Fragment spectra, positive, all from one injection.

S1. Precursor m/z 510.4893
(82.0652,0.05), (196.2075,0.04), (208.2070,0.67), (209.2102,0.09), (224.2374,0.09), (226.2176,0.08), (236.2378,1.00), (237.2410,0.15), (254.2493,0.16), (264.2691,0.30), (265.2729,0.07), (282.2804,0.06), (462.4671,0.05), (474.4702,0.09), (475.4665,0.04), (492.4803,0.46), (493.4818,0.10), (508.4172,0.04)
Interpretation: [M+H]+ of Cer 32:1;O2, C32H63NO3 (rule-based lipid annotation). Only the total of carbons and double bonds is known. Retention time: 492 s.
Peaks:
  82.0652 C5H8N+
  208.2070 C14H26N+
  224.2374 C15H30N+
  226.2176 C14H28NO+
  236.2378 C16H30N+
  254.2493 C16H32NO+
  264.2691 C18H34N+
  282.2804 C18H36NO+
  462.4671 C31H60NO+ loss of CH4O2
  474.4702 C32H60NO+ loss of 2 H2O
  492.4803 C32H62NO2+ loss of H2O

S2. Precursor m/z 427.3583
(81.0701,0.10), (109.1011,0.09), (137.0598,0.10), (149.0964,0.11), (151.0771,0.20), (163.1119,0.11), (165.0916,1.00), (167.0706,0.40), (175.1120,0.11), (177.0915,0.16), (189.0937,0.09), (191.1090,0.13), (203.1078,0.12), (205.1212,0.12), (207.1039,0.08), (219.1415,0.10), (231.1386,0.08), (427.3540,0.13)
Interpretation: Ion formula C29H47O2+; adduct and structure open. Class: Prenol lipids. Estimated probability 0.96. Retention time: 494 s.
Candidates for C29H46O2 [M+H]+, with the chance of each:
  CC(C)=CCCC(C)=CCCC(C)CCCC1(C)CCc2c(C)c(O)c(C)c(C)c2O1 (49%)
  CCCCCC=CCC=CCCCCCCCC1(C)CCc2cc(O)c(C)c(C)c2O1 (5%)
  C=CC(C(C)CCC=C(C)CCCC(C)C)C1(C)CCc2c(C)c(O)c(C)c(C)c2O1 (3%)
  none of these (43%)
Peaks:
  81.0701 C6H9+
  109.1011 C8H13+
  137.0598 C8H9O2+
  149.0964 C10H13O+
  163.1119 C11H15O+
  165.0916 C10H13O2+
  175.1120 C12H15O+
  177.0915 C11H13O2+
  203.1078 C13H15O2+
  231.1386 C15H19O2+
  427.3540 precursor

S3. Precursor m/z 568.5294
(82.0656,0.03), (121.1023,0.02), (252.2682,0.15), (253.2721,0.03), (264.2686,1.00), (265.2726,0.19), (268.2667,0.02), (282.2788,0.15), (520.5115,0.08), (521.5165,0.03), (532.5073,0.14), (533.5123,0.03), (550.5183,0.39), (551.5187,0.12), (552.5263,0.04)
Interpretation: Likely formula C35H69NO4 ([M+H]+, ion C35H70NO4+). Class: Sphingolipids. Estimated probability 0.98. Retention time: 495 s.
Peaks:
  252.2682 C17H34N+
  264.2686 C18H34N+
  282.2788 C18H36NO+
  520.5115 C34H66NO2+ loss of CH4O2
  532.5073 C35H66NO2+ loss of 2 H2O
  550.5183 C35H68NO3+ loss of H2O

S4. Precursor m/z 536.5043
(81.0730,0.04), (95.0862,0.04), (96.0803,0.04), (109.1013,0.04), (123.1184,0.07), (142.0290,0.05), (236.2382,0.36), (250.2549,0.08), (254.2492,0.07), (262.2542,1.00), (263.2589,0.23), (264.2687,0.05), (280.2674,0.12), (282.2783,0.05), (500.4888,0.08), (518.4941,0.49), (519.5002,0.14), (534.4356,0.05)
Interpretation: Ion formula C34H66NO3+; adduct and structure open. Class: Sphingolipids. Estimated probability 1.00. Retention time: 496 s.
Peaks:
  96.0803 C6H10N+
  109.1013 C8H13+
  236.2382 C16H30N+
  250.2549 C17H32N+
  254.2492 C16H32NO+
  262.2542 C18H32N+
  264.2687 C18H34N+
  282.2783 C18H36NO+
  518.4941 C34H64NO2+ loss of H2O

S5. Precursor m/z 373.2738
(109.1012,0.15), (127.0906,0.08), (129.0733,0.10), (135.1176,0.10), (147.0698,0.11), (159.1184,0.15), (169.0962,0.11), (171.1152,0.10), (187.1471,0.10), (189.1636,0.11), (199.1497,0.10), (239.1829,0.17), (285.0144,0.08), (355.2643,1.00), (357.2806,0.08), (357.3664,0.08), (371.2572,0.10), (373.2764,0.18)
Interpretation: Ion formula C24H37O3+; adduct and structure open. Estimated probability 0.99. Retention time: 497 s.
Candidates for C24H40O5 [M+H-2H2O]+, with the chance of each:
  cholic acid, CC(CCC(=O)O)C1CCC2C3C(O)CC4CC(O)CCC4(C)C3CC(O)C12C (10%)
  none of these (90%)
Peaks:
  109.1012 C8H13+
  135.1176 C10H15+
  189.1636 C14H21+
  199.1497 C15H19+
  355.2643 C24H35O2+ loss of H2O
  373.2764 precursor

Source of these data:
Source: Homo sapiens
Instrument: maXis
Method: RP C18 LC-MS/MS positive, maXis qTOF
Extract: 90% ethanol
Material: feces (swab extract)
Dataset: AMG 500 antibiotics 09222016
Tags: Fecal, American Gut, antibiotic
Accession: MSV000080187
